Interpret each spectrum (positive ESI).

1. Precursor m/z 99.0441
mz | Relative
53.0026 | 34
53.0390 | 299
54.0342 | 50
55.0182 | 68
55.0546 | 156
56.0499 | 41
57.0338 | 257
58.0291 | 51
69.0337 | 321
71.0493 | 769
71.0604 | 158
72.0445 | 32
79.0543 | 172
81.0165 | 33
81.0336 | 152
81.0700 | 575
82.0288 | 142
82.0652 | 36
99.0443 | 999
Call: The ion is C5H7O2+. Possibly formed in the source. Confidence 0.91. Elutes at 0.1 min.
Assigned peaks: 99.0443 = C5H7O2+ (precursor); 81.0336 = C5H5O+; 71.0493 = C4H7O+; 69.0337 = C4H5O+; 57.0338 = C3H5O+; 55.0546 = C4H7+; 55.0182 = C3H3O+; 53.0390 = C4H5+; 53.0026 = C3HO+

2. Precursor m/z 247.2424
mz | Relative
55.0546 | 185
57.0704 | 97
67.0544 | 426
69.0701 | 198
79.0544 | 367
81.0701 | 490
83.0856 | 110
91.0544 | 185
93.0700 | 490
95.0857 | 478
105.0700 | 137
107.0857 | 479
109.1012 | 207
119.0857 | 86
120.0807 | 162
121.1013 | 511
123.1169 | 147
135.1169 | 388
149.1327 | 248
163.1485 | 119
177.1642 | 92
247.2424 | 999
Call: Precursor ion composition C18H31+; no structure assigned. Elutes at 0.2 min.
Assigned peaks: 247.2424 = C18H31+ (precursor); 177.1642 = C13H21+; 163.1485 = C12H19+; 149.1327 = C11H17+; 135.1169 = C10H15+; 123.1169 = C9H15+; 121.1013 = C9H13+; 119.0857 = C9H11+; 109.1012 = C8H13+; 107.0857 = C8H11+; 105.0700 = C8H9+; 95.0857 = C7H11+; 93.0700 = C7H9+; 91.0544 = C7H7+; 83.0856 = C6H11+; 81.0701 = C6H9+; 79.0544 = C6H7+; 69.0701 = C5H9+; 67.0544 = C5H7+; 57.0704 = C4H9+; 55.0546 = C4H7+

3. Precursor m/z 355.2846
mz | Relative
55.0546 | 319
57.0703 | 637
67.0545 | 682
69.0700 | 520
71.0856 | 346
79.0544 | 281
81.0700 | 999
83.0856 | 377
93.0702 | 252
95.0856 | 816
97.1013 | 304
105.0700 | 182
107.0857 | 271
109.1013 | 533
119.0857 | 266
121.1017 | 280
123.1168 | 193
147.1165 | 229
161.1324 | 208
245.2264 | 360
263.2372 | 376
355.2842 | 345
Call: Likely formula C21H38O4 ([M+H]+, ion C21H39O4+). Confidence 0.95. Elutes at 0.2 min.
Assigned peaks: 355.2842 = C21H39O4+ (precursor); 263.2372 = C18H31O+; 245.2264 = C18H29+; 161.1324 = C12H17+; 147.1165 = C11H15+; 123.1168 = C9H15+; 121.1017 = C9H13+; 119.0857 = C9H11+; 109.1013 = C8H13+; 107.0857 = C8H11+; 105.0700 = C8H9+; 97.1013 = C7H13+; 95.0856 = C7H11+; 93.0702 = C7H9+; 83.0856 = C6H11+; 81.0700 = C6H9+; 79.0544 = C6H7+; 71.0856 = C5H11+; 69.0700 = C5H9+; 67.0545 = C5H7+; 57.0703 = C4H9+; 55.0546 = C4H7+

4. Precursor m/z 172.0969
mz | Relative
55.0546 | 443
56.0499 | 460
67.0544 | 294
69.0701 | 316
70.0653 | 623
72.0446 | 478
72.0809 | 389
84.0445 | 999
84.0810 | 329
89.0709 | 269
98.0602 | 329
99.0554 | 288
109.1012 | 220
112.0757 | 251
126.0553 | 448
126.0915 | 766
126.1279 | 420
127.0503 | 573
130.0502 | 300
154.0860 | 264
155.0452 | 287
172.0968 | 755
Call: Likely formula C8H13NO3 ([M+H]+, ion C8H14NO3+). Confidence 0.78. Elutes at 0.2 min.
Assigned peaks: 172.0968 = C8H14NO3+ (precursor); 154.0860 = C8H12NO2+; 130.0502 = C5H8NO3+; 126.0915 = C7H12NO+; 126.0553 = C6H8NO2+; 112.0757 = C6H10NO+; 98.0602 = C5H8NO+; 84.0810 = C5H10N+; 84.0445 = C4H6NO+; 72.0809 = C4H10N+; 72.0446 = C3H6NO+; 70.0653 = C4H8N+; 69.0701 = C5H9+; 67.0544 = C5H7+; 56.0499 = C3H6N+; 55.0546 = C4H7+

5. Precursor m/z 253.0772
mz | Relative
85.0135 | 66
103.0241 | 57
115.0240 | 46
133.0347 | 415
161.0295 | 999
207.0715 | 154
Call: Unknown. Elutes at 0.3 min.

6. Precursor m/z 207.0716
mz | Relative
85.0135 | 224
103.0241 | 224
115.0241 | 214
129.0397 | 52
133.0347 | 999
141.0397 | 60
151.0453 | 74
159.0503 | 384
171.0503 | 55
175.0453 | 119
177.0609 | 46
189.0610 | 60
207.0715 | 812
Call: No confident match or formula. Elutes at 0.3 min.

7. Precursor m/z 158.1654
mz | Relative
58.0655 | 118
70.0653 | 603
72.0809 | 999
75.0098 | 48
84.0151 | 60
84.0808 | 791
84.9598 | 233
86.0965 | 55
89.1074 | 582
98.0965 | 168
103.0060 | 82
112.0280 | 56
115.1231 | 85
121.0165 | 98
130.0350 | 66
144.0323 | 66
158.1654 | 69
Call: Likely formula C8H19N3 ([M+H]+, ion C8H20N3+). Confidence 0.93. Elutes at 0.3 min.
Assigned peaks: 158.1654 = C8H20N3+ (precursor); 115.1231 = C6H15N2+; 98.0965 = C6H12N+; 89.1074 = C4H13N2+; 86.0965 = C5H12N+; 84.0808 = C5H10N+; 72.0809 = C4H10N+; 70.0653 = C4H8N+; 58.0655 = C3H8N+
Chance of each structure for C8H19N3 [M+H]+: 15% NCC=CCNCCCCN (in silico); 3% CNCCCNCC=CCN (in silico); 82% other

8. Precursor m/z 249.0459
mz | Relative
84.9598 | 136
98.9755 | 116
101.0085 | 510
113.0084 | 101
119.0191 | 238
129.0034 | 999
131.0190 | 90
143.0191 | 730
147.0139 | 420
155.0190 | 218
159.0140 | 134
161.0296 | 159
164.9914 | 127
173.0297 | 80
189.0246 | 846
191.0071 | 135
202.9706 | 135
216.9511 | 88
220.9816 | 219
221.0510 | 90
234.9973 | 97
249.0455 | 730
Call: No annotation. Elutes at 0.3 min.

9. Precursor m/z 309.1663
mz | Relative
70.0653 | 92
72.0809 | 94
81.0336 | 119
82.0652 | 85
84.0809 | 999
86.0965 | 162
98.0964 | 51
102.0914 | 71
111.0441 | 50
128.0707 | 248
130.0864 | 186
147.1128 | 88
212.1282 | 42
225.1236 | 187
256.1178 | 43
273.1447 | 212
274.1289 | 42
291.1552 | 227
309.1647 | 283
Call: C12H24N2O7, [M+H]+: fructosyl-lysine or an isomer (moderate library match). O=C(O)C(N)CCCCNCC(=O)C(O)C(O)C(O)CO. Elutes at 0.5 min.
Assigned peaks: 309.1647 = C12H25N2O7+ (precursor); 291.1552 = C12H23N2O6+; 273.1447 = C12H21N2O5+; 225.1236 = C11H17N2O3+; 212.1282 = C11H18NO3+; 147.1128 = C6H15N2O2+; 130.0864 = C6H12NO2+; 128.0707 = C6H10NO2+; 111.0441 = C6H7O2+; 98.0964 = C6H12N+; 84.0809 = C5H10N+; 82.0652 = C5H8N+; 81.0336 = C5H5O+; 70.0653 = C4H8N+

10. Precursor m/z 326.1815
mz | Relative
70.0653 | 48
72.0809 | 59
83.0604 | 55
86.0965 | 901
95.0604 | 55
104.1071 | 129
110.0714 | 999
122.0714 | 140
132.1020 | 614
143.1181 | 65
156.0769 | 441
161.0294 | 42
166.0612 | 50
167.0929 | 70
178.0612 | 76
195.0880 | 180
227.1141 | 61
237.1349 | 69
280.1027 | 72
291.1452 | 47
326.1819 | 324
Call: Likely formula C14H23N5O4 ([M+H]+, ion C14H24N5O4+). Confidence 0.94. Elutes at 0.5 min.
Assigned peaks: 326.1819 = C14H24N5O4+ (precursor); 291.1452 = C14H19N4O3+; 237.1349 = C11H17N4O2+; 227.1141 = C9H15N4O3+; 195.0880 = C8H11N4O2+; 178.0612 = C8H8N3O2+; 167.0929 = C7H11N4O+; 166.0612 = C7H8N3O2+; 156.0769 = C6H10N3O2+; 143.1181 = C7H15N2O+; 132.1020 = C6H14NO2+; 122.0714 = C6H8N3+; 110.0714 = C5H8N3+; 104.1071 = C5H14NO+; 95.0604 = C5H7N2+; 86.0965 = C5H12N+; 83.0604 = C4H7N2+; 72.0809 = C4H10N+; 70.0653 = C4H8N+

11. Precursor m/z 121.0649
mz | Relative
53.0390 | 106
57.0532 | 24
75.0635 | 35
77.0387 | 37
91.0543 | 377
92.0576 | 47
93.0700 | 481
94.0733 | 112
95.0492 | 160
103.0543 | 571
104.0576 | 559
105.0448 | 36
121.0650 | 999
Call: The ion is C8H9O+. Confidence 0.98. Elutes at 0.5 min.
Assigned peaks: 121.0650 = C8H9O+ (precursor); 103.0543 = C8H7+; 95.0492 = C6H7O+; 93.0700 = C7H9+; 91.0543 = C7H7+; 77.0387 = C6H5+; 53.0390 = C4H5+

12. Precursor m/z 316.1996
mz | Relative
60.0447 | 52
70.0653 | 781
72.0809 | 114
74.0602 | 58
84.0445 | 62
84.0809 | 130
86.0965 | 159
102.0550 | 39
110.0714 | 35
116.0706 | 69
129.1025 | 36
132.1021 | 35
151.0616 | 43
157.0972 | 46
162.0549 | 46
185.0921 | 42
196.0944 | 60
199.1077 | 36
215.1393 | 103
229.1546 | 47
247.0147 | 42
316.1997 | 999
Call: Likely formula C16H27N3O2 ([M+Na]+, ion C16H27N3NaO2+). This ion alone may not settle the call. Confidence 0.91. Elutes at 0.5 min.
Assigned peaks: 316.1997 = C16H27N3NaO2+ (precursor); 215.1393 = C11H18N3Na+•; 162.0549 = C9H8NO2+; 157.0972 = C7H13N2O2+; 132.1021 = C6H14NO2+; 129.1025 = C6H13N2O+; 116.0706 = C5H10NO2+; 110.0714 = C5H8N3+; 102.0550 = C4H8NO2+; 86.0965 = C5H12N+; 84.0809 = C5H10N+; 84.0445 = C4H6NO+; 74.0602 = C3H8NO+; 72.0809 = C4H10N+; 70.0653 = C4H8N+; 60.0447 = C2H6NO+

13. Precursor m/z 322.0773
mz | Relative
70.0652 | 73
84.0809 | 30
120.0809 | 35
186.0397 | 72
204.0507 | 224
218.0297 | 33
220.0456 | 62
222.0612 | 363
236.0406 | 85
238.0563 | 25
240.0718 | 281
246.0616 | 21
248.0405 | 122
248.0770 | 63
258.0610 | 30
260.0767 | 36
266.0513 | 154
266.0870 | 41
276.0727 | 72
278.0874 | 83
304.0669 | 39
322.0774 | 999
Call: C11H16NO10+ fits the precursor and fragments; [M+H]+ of C11H15NO10. Structure not assigned. Elutes at 0.5 min.
Assigned peaks: 322.0774 = C11H16NO10+ (precursor); 304.0669 = C11H14NO9+; 278.0874 = C10H16NO8+; 266.0870 = C9H16NO8+; 266.0513 = C8H12NO9+; 260.0767 = C10H14NO7+; 258.0610 = C10H12NO7+; 248.0770 = C9H14NO7+; 248.0405 = C8H10NO8+; 246.0616 = C9H12NO7+; 240.0718 = C7H14NO8+; 238.0563 = C7H12NO8+; 236.0406 = C7H10NO8+; 222.0612 = C7H12NO7+; 220.0456 = C7H10NO7+; 218.0297 = C7H8NO7+; 204.0507 = C7H10NO6+; 186.0397 = C7H8NO5+; 120.0809 = C8H10N+; 84.0809 = C5H10N+; 70.0652 = C4H8N+

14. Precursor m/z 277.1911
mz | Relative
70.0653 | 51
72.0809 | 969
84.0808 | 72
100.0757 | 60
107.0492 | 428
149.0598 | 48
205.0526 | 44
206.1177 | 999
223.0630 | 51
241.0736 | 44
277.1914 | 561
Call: The ion is C16H25N2O2+. Confidence 0.94. Elutes at 0.6 min.
Assigned peaks: 277.1914 = C16H25N2O2+ (precursor); 206.1177 = C12H16NO2+; 149.0598 = C9H9O2+; 107.0492 = C7H7O+; 100.0757 = C5H10NO+; 84.0808 = C5H10N+; 72.0809 = C4H10N+; 70.0653 = C4H8N+

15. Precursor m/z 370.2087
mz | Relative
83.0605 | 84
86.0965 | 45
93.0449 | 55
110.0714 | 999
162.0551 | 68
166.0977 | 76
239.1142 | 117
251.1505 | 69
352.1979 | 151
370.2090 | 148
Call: Likely formula C16H27N5O5 ([M+H]+, ion C16H28N5O5+). Confidence 0.72. Elutes at 0.6 min.
Assigned peaks: 370.2090 = C16H28N5O5+ (precursor); 352.1979 = C16H26N5O4+; 251.1505 = C12H19N4O2+; 239.1142 = C10H15N4O3+; 166.0977 = C8H12N3O+; 162.0551 = C9H8NO2+; 110.0714 = C5H8N3+; 93.0449 = C5H5N2+; 86.0965 = C5H12N+; 83.0605 = C4H7N2+

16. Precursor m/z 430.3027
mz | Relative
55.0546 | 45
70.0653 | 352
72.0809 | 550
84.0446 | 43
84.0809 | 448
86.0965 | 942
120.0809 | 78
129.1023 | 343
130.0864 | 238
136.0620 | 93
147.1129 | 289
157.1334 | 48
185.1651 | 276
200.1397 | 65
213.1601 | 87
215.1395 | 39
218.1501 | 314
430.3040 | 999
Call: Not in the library, but it fragments like leucylvalyllysine (CC(C)CC(N)C(=O)NC(C(=O)NC(CCCCN)C(=O)O)C(C)C) offset by +71.0371 = +C3H5NO. (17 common, 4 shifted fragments) Ion C20H40N5O5+, neutral C20H39N5O5. The formula is firmer than the structure. Elutes at 0.6 min.
Assigned peaks: 430.3040 = C20H40N5O5+ (precursor); 218.1501 = C9H20N3O3+; 213.1601 = C11H21N2O2+; 200.1397 = C9H18N3O2+; 185.1651 = C10H21N2O+; 157.1334 = C8H17N2O+; 147.1129 = C6H15N2O2+; 130.0864 = C6H12NO2+; 129.1023 = C6H13N2O+; 86.0965 = C5H12N+; 84.0809 = C5H10N+; 84.0446 = C4H6NO+; 72.0809 = C4H10N+; 70.0653 = C4H8N+

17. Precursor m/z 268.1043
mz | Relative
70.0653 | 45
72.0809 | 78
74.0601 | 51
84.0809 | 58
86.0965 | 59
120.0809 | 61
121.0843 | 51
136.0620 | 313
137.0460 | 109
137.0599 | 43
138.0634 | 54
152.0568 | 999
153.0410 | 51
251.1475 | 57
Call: Likely formula C10H13N5O4 ([M+H]+, ion C10H14N5O4+). Confidence 0.94. Elutes at 0.6 min.
Assigned peaks: 153.0410 = C5H5N4O2+; 152.0568 = C5H6N5O+; 137.0460 = C5H5N4O+; 136.0620 = C5H6N5+; 120.0809 = C8H10N+; 84.0809 = C5H10N+; 74.0601 = C3H8NO+; 72.0809 = C4H10N+; 70.0653 = C4H8N+
Chance of each structure for C10H13N5O4 [M+H]+: 14% 2'-Deoxyguanosine, N=c1nc(O)c2ncn(C3CC(O)C(CO)O3)c2[nH]1; 86% other

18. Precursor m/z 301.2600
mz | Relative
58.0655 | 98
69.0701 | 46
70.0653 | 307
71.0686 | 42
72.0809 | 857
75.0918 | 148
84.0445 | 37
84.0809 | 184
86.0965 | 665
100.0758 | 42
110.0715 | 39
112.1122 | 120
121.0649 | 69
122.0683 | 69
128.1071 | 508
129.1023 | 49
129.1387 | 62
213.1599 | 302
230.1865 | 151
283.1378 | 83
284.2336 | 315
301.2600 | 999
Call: Likely formula C15H32N4O2 ([M+H]+, ion C15H33N4O2+). Confidence 0.98. Elutes at 0.7 min.
Assigned peaks: 301.2600 = C15H33N4O2+ (precursor); 284.2336 = C15H30N3O2+; 230.1865 = C11H24N3O2+; 213.1599 = C11H21N2O2+; 129.1387 = C7H17N2+; 129.1023 = C6H13N2O+; 128.1071 = C7H14NO+; 121.0649 = C8H9O+; 112.1122 = C7H14N+; 110.0715 = C5H8N3+; 100.0758 = C5H10NO+; 86.0965 = C5H12N+; 84.0809 = C5H10N+; 84.0445 = C4H6NO+; 75.0918 = C3H11N2+; 72.0809 = C4H10N+; 70.0653 = C4H8N+; 69.0701 = C5H9+; 58.0655 = C3H8N+

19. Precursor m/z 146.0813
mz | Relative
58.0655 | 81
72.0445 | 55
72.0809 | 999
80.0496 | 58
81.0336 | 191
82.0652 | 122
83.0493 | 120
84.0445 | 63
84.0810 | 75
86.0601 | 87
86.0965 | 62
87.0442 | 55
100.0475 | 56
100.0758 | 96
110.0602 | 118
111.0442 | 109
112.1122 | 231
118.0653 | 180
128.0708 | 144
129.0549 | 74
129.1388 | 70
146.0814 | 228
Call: Best ion formula, uncertain: C6H12NO3+. Confidence 0.75. Elutes at 0.7 min.
Assigned peaks: 146.0814 = C6H12NO3+ (precursor); 129.0549 = C6H9O3+; 128.0708 = C6H10NO2+; 111.0442 = C6H7O2+; 110.0602 = C6H8NO+; 100.0758 = C5H10NO+; 87.0442 = C4H7O2+; 86.0601 = C4H8NO+; 84.0810 = C5H10N+; 84.0445 = C4H6NO+; 83.0493 = C5H7O+; 82.0652 = C5H8N+; 81.0336 = C5H5O+; 80.0496 = C5H6N+; 72.0809 = C4H10N+; 72.0445 = C3H6NO+; 58.0655 = C3H8N+

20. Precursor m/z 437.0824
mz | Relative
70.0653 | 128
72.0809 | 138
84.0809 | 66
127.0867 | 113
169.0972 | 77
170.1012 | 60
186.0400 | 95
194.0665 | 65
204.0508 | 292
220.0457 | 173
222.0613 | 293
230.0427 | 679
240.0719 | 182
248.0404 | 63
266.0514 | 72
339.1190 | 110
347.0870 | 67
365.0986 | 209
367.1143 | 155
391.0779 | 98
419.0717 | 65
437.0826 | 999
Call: Best formula C18H16N2O11 as [M+H]+; not identified further. Elutes at 0.8 min.
Assigned peaks: 437.0826 = C18H17N2O11+ (precursor); 419.0717 = C18H15N2O10+; 391.0779 = C17H15N2O9+; 365.0986 = C16H17N2O8+; 347.0870 = C16H15N2O7+; 266.0514 = C8H12NO9+; 248.0404 = C8H10NO8+; 230.0427 = C9H10O7+•; 220.0457 = C7H10NO7+; 204.0508 = C7H10NO6+; 186.0400 = C7H8NO5+; 127.0867 = C6H11N2O+; 84.0809 = C5H10N+; 72.0809 = C4H10N+; 70.0653 = C4H8N+

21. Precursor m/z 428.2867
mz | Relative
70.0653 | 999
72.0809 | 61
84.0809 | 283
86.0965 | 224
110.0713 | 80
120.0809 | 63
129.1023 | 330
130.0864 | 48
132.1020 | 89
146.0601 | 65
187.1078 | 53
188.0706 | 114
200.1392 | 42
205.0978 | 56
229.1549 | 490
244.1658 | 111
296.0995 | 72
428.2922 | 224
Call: Likely formula C20H37N5O5 ([M+H]+, ion C20H38N5O5+). Confidence 0.98. Elutes at 0.8 min.
Assigned peaks: 428.2922 = C20H38N5O5+ (precursor); 244.1658 = C11H22N3O3+; 229.1549 = C11H21N2O3+; 205.0978 = C11H13N2O2+; 200.1392 = C9H18N3O2+; 188.0706 = C11H10NO2+; 187.1078 = C8H15N2O3+; 146.0601 = C9H8NO+; 132.1020 = C6H14NO2+; 130.0864 = C6H12NO2+; 129.1023 = C6H13N2O+; 120.0809 = C8H10N+; 110.0713 = C5H8N3+; 86.0965 = C5H12N+; 84.0809 = C5H10N+; 72.0809 = C4H10N+; 70.0653 = C4H8N+

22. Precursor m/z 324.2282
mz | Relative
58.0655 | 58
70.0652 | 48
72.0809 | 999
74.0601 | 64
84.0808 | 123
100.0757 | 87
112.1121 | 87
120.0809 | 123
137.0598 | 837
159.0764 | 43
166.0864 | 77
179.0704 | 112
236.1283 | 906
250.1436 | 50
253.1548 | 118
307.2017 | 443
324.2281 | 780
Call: Likely formula C17H29N3O3 ([M+H]+, ion C17H30N3O3+). Class: Phenols. Confidence 0.98. Elutes at 0.8 min.
Assigned peaks: 324.2281 = C17H30N3O3+ (precursor); 307.2017 = C17H27N2O3+; 253.1548 = C13H21N2O3+; 250.1436 = C14H20NO3+; 236.1283 = C13H18NO3+; 179.0704 = C10H11O3+; 166.0864 = C9H12NO2+; 159.0764 = C6H11N2O3+; 137.0598 = C8H9O2+; 120.0809 = C8H10N+; 112.1121 = C7H14N+; 100.0757 = C5H10NO+; 84.0808 = C5H10N+; 74.0601 = C3H8NO+; 72.0809 = C4H10N+; 70.0652 = C4H8N+; 58.0655 = C3H8N+
Chance of each structure for C17H29N3O3 [M+H]+: 19% COc1cc(CCC(=O)NCCCNCCCCN)ccc1O (in silico); 3% COc1cc(CCC(=O)NCCCCNCCCN)ccc1O (in silico); 78% other

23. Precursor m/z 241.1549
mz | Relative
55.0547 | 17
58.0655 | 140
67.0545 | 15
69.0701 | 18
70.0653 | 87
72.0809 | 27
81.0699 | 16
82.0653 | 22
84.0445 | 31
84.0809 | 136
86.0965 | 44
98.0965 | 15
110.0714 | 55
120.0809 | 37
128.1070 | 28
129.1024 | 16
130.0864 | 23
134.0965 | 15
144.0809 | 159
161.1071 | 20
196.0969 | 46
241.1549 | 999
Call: Best ion formula, uncertain: C12H21N2O3+. Confidence 0.89. Elutes at 0.9 min.
Assigned peaks: 241.1549 = C12H21N2O3+ (precursor); 196.0969 = C10H14NO3+; 161.1071 = C10H13N2+; 144.0809 = C10H10N+; 134.0965 = C9H12N+; 130.0864 = C6H12NO2+; 129.1024 = C6H13N2O+; 128.1070 = C7H14NO+; 120.0809 = C8H10N+; 98.0965 = C6H12N+; 86.0965 = C5H12N+; 84.0809 = C5H10N+; 84.0445 = C4H6NO+; 82.0653 = C5H8N+; 81.0699 = C6H9+; 72.0809 = C4H10N+; 70.0653 = C4H8N+; 69.0701 = C5H9+; 67.0545 = C5H7+; 58.0655 = C3H8N+; 55.0547 = C4H7+

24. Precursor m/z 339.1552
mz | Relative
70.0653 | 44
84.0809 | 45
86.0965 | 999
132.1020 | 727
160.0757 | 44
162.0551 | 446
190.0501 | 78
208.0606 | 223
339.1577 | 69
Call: Best ion formula, uncertain: C16H23N2O6+. Class: Carboxylic acids and derivatives. Confidence 0.69. Elutes at 0.9 min.
Assigned peaks: 339.1577 = C16H23N2O6+ (precursor); 208.0606 = C10H10NO4+; 190.0501 = C10H8NO3+; 162.0551 = C9H8NO2+; 160.0757 = C10H10NO+; 132.1020 = C6H14NO2+; 86.0965 = C5H12N+; 84.0809 = C5H10N+; 70.0653 = C4H8N+

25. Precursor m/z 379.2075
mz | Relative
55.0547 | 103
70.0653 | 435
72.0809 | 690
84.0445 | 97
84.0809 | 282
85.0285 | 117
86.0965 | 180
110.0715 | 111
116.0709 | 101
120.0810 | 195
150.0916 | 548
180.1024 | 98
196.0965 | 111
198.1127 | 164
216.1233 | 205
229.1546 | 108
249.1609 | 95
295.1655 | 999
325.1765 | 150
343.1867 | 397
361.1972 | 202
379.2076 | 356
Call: Likely formula C16H30N2O8 ([M+H]+, ion C16H31N2O8+). Confidence 0.95. Elutes at 0.9 min.
Assigned peaks: 379.2076 = C16H31N2O8+ (precursor); 361.1972 = C16H29N2O7+; 343.1867 = C16H27N2O6+; 325.1765 = C16H25N2O5+; 295.1655 = C15H23N2O4+; 249.1609 = C14H21N2O2+; 229.1546 = C11H21N2O3+; 216.1233 = C10H18NO4+; 198.1127 = C10H16NO3+; 196.0965 = C10H14NO3+; 180.1024 = C10H14NO2+; 150.0916 = C9H12NO+; 120.0810 = C8H10N+; 116.0709 = C5H10NO2+; 86.0965 = C5H12N+; 85.0285 = C4H5O2+; 84.0809 = C5H10N+; 84.0445 = C4H6NO+; 72.0809 = C4H10N+; 70.0653 = C4H8N+; 55.0547 = C4H7+
Chance of each structure for C16H30N2O8 [M+H]+: 12% CC(C)C(NC(=O)C(NCC(=O)C(O)C(O)C(O)CO)C(C)C)C(=O)O (in silico); 4% CC(C)C(NC(=O)C(NCC1(O)OC(CO)C(O)C1O)C(C)C)C(=O)O (in silico); 84% other

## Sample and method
Sample origin: Mus musculus
Mass spectrometer: Q Exactive
Run details: time: 12 days post infection; method: reverse phase C8, positive ESI, Q Exactive Plus, ddMS2; treatment: uninfected control; material: colon contents
Data set: Mice GIMap Large-Intestine Positive
Repository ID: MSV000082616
